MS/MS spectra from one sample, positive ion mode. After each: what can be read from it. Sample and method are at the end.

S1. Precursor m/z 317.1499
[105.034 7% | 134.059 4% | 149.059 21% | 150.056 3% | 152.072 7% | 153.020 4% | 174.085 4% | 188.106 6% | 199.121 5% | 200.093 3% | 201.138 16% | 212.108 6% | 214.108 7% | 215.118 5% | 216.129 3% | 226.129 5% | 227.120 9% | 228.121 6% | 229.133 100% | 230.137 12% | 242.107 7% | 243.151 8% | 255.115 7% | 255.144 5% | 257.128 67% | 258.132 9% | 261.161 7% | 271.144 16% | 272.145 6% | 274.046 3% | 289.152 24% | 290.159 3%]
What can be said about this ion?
Ion C17H21N2O4+, likely [M+H]+ of C17H20N2O4; structure open. (p = 0.95). RT 5.1 min.
Peaks: 105.034 C7H5O+ | 149.059 C9H9O2+ | 188.106 C12H14NO+ | 201.138 C13H17N2+ | 214.108 C10H16NO4+ | 215.118 C13H15N2O+ | 229.133 C14H17N2O+ loss of C3H4O3 | 257.128 C15H17N2O2+ loss of C2H4O2 | 271.144 C16H19N2O2+ loss of CH2O2

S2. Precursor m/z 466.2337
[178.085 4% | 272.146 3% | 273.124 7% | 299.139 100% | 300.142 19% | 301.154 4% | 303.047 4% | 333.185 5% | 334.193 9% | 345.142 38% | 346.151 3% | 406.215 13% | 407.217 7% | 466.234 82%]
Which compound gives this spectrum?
Ion formula C26H32N3O5+; adduct and structure open. (p = 0.97). RT 4.8 min.
Peaks: 273.124 C15H17N2O3+ | 299.139 C17H19N2O3+ | 301.154 C17H21N2O3+ | 333.185 C23H25O2+ | 466.234 precursor

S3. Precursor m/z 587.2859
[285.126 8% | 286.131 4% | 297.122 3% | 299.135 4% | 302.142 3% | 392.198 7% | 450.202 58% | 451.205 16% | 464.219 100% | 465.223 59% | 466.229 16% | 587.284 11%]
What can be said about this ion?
Ion C33H39N4O6+, likely [M+H]+ of C33H38N4O6; structure open. (p = 0.99). RT 5.1 min.
Candidates for C33H38N4O6 [M+H]+, with the chance of each: C=CC1=C(C)C(Cc2[nH]c(C=c3[nH]c(=CC4=NC(=O)C(C)C4=CC)c(C)c3CCC(=O)O)c(CCC(=O)O)c2C)NC1=O 0.30 | not listed 0.70
Peaks: 299.135 C12H19N4O5+ | 392.198 C23H26N3O3+ | 450.202 C25H28N3O5+ | 464.219 C26H30N3O5+ | 587.284 precursor

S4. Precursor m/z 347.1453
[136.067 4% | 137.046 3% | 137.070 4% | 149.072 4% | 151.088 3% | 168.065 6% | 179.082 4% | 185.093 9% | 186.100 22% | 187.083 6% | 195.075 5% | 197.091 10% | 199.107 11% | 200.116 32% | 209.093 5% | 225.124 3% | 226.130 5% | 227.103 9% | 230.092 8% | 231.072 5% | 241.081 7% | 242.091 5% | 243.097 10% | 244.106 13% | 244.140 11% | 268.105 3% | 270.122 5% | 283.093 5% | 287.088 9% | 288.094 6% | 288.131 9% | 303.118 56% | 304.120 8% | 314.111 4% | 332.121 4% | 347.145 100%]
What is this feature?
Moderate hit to Porphyra-334, COC1=C(NC(C(=O)O)C(C)O)CC(O)(CO)CC1=NCC(=O)O; C14H22N2O8 as [M+H]+. The formula is firmer than the structure. RT 0.3 min.
Peaks: 137.070 C7H9N2O+ | 185.093 C8H13N2O3+ | 199.107 C9H15N2O3+ | 209.093 C10H13N2O3+ | 227.103 C10H15N2O4+ | 243.097 C10H15N2O5+ | 244.106 C10H16N2O5+• | 283.093 C12H15N2O6+ loss of C2H8O2 | 287.088 C11H15N2O7+ loss of C3H8O | 303.118 C12H19N2O7+ loss of C2H4O | 347.145 precursor

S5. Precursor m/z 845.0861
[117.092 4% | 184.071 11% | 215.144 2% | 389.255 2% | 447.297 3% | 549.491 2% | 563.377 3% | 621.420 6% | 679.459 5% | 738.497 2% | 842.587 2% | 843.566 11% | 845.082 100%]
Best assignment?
Not annotated. RT 10.5 min.

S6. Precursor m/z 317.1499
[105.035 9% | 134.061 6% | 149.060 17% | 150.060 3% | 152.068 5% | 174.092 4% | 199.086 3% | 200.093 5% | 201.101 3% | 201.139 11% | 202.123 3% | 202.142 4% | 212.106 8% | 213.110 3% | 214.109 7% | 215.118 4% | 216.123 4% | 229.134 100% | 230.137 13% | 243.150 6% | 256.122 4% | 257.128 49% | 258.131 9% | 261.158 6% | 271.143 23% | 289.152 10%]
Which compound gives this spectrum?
Ion C17H21N2O4+, likely [M+H]+ of C17H20N2O4; structure open. (p = 0.95). RT 4.5 min.
Peaks: 134.061 C8H8NO+ | 149.060 C9H9O2+ | 174.092 C11H12NO+ | 201.139 C13H17N2+ | 215.118 C13H15N2O+ | 229.134 C14H17N2O+ loss of C3H4O3 | 243.150 C15H19N2O+ loss of C2H2O3 | 257.128 C15H17N2O2+ loss of C2H4O2 | 271.143 C16H19N2O2+ loss of CH2O2

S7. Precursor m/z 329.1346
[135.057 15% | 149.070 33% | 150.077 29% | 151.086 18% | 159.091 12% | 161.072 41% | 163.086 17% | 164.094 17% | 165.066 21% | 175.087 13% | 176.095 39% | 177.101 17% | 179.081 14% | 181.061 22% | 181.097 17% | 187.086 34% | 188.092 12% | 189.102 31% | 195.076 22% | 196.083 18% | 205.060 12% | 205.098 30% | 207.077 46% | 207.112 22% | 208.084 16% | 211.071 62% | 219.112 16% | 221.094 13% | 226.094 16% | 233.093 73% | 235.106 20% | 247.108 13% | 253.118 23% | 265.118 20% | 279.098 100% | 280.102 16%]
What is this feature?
Ion C14H21N2O7+, likely [M+H]+ of C14H20N2O7; structure open. (p = 0.91). RT 2.8 min.
Candidates for C14H20N2O7 [M+H]+, with the chance of each: CC=C(NC1=C(OC)C(=NCC(=O)O)CC(O)(CO)C1)C(=O)O 0.21 | COC1=C(NC(C(=O)O)C(C)O)C=C(CO)CC1=NCC(=O)O (in silico) 0.07 | not listed 0.72
Peaks: 149.070 C8H9N2O+ | 151.086 C8H11N2O+ | 159.091 C10H11N2+ | 163.086 C9H11N2O+ | 164.094 C9H12N2O+• | 165.066 C8H9N2O2+ | 175.087 C10H11N2O+ | 176.095 C10H12N2O+• | 179.081 C9H11N2O2+ | 181.061 C8H9N2O3+ | 181.097 C9H13N2O2+ | 187.086 C11H11N2O+ | 189.102 C11H13N2O+ | 195.076 C9H11N2O3+ | 205.098 C11H13N2O2+ | 207.077 C10H11N2O3+ | 207.112 C11H15N2O2+ | 208.084 C10H12N2O3+• | 211.071 C9H11N2O4+ | 219.112 C12H15N2O2+ | 226.094 C10H14N2O4+• | 233.093 C12H13N2O3+ loss of C2H8O4 | 247.108 C13H15N2O3+ loss of CH6O4 | 253.118 C12H17N2O4+ loss of C2H4O3 | 265.118 C13H17N2O4+ loss of CH2O2 + H2O | 279.098 C13H15N2O5+ loss of CH6O2

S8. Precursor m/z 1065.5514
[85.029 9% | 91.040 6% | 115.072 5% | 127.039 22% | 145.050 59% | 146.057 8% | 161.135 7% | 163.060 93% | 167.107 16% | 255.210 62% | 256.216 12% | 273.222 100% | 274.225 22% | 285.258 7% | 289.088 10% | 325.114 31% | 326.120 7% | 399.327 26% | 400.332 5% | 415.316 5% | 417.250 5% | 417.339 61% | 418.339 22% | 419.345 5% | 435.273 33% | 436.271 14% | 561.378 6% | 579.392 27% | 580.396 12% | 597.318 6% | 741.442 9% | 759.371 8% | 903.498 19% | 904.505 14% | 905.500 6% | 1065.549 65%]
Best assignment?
Ion formula C51H85O23+; adduct and structure open. Class: Steroids and steroid derivatives. (p = 1.00). RT 4.5 min.
Peaks: 85.029 C4H5O2+ | 91.040 C3H7O3+ | 127.039 C6H7O3+ | 145.050 C6H9O4+ | 163.060 C6H11O5+ | 167.107 C10H15O2+ | 255.210 C19H27+ | 273.222 C19H29O+ | 285.258 C21H33+ | 325.114 C12H21O10+ | 399.327 C27H43O2+ | 417.250 C21H37O8+ | 435.273 C25H39O6+ | 741.442 C39H65O13+ | 903.498 C45H75O18+ | 904.505 C45H76O18+• | 1065.549 precursor

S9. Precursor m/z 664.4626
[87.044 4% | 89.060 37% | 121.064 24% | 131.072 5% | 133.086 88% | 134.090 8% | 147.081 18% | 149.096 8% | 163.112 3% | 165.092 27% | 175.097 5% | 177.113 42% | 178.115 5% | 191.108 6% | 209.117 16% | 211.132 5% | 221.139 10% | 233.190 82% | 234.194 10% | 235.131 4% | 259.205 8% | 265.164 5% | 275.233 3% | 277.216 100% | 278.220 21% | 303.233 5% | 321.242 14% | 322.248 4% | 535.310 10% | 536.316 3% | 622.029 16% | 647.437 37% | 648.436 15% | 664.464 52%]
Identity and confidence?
Ion C34H66NO11+, likely [M+NH4]+ of C34H62O11; structure open. (p = 0.95). RT 7.2 min.
Candidates for C34H62O11 [M+NH4]+, with the chance of each: Oxtoxynol-10, CC(C)(C)CC(C)(C)c1ccc(OCCOCCOCCOCCOCCOCCOCCOCCOCCOCCO)cc1 0.47 | CCCCCCCCc1ccc(OCCOCCOCCOCCOCCOCCOCCOCCOCCOCCO)cc1 0.09 | CCCCCC(C)(C)c1ccc(OCCOCCOCCOCCOCCOCCOCCOCCOCCOCCO)cc1 0.03 | not listed 0.41
Peaks: 87.044 C4H7O2+ | 89.060 C4H9O2+ | 121.064 C8H9O+ | 133.086 C6H13O3+ | 147.081 C10H11O+ | 149.096 C10H13O+ | 165.092 C10H13O2+ | 175.097 C8H15O4+ | 177.113 C8H17O4+ | 209.117 C12H17O3+ | 221.139 C10H21O5+ | 233.190 C16H25O+ | 265.164 C12H25O6+ | 277.216 C18H29O2+ | 303.233 C20H31O2+ | 321.242 C20H33O3+ | 535.310 C26H47O11+ | 647.437 C34H63O11+ loss of NH3 | 664.464 precursor

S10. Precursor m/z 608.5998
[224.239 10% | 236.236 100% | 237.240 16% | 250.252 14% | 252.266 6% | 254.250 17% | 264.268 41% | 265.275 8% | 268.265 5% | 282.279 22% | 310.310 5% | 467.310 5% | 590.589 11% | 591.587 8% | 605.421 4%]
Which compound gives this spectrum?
Fragments are those of a ceramide. Mass fits Cer 39:1;O2, C39H77NO3, as [M+H]+. RT 10.9 min.
Peaks: 250.252 C17H32N+ | 264.268 C18H34N+ | 268.265 C17H34NO+ | 282.279 C18H36NO+ | 310.310 C20H40NO+ | 590.589 C39H76NO2+ loss of H2O

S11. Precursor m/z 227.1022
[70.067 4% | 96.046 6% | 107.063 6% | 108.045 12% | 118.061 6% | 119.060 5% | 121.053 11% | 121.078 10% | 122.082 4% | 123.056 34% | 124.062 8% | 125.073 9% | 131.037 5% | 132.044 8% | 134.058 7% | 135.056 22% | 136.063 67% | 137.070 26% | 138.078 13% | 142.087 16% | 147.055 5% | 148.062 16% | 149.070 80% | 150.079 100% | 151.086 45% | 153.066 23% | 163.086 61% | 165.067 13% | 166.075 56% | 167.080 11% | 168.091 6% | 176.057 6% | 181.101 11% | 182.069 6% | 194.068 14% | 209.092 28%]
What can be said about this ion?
Ion C10H15N2O4+, likely [M+H]+ of C10H14N2O4; structure open. (p = 1.00). RT 0.4 min.
Peaks: 108.045 C6H6NO+ | 119.060 C7H7N2+ | 121.053 C7H7NO+• | 123.056 C6H7N2O+ | 132.044 C8H6NO+ loss of C2H9NO3 | 135.056 C7H7N2O+ loss of C3H8O3 | 136.063 C7H8N2O+• | 142.087 C7H12NO2+ loss of C3H3NO2 | 147.055 C8H7N2O+ loss of C2H8O3 | 149.070 C8H9N2O+ loss of C2H6O3 | 150.079 C8H10N2O+• | 151.086 C8H11N2O+ loss of C2H4O3 | 153.066 C7H9N2O2+ loss of C3H6O2 | 163.086 C9H11N2O+ loss of CH2O2 + H2O | 166.075 C8H10N2O2+• | 194.068 C9H10N2O3+• | 209.092 C10H13N2O3+ loss of H2O

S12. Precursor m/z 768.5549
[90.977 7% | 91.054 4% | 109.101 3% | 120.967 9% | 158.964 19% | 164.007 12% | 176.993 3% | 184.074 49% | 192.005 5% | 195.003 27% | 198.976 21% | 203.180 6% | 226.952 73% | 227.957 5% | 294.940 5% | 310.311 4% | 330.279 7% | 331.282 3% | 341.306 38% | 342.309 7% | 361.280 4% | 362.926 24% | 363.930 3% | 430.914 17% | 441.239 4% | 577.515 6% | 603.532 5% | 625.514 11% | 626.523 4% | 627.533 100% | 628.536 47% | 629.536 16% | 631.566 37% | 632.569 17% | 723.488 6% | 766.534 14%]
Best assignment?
Ion formula C43H79NO8P+; adduct and structure open. Class: Glycerophospholipids. (p = 1.00). RT 13.1 min.
Peaks: 184.074 C5H15NO4P+ | 192.005 C5H7NO5P+ | 203.180 C15H23+ | 310.311 C20H40NO+ | 330.279 C22H36NO+ | 341.306 C21H41O3+ | 441.239 C23H38O6P+ | 627.533 C41H71O4+ | 631.566 C41H75O4+

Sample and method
Source given for the study: food metagenome
Acquired on: maXis
Study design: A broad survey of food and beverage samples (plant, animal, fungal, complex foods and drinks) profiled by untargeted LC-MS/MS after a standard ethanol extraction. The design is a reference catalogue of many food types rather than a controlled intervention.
Extract: ethanol-water (19:1)
Food category: food_source_NOS
Material: Seaweed_raw
Setting: solid material, frozen
Method: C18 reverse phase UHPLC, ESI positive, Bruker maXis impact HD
Study: GFOP - Food - Beverage - Data set 1
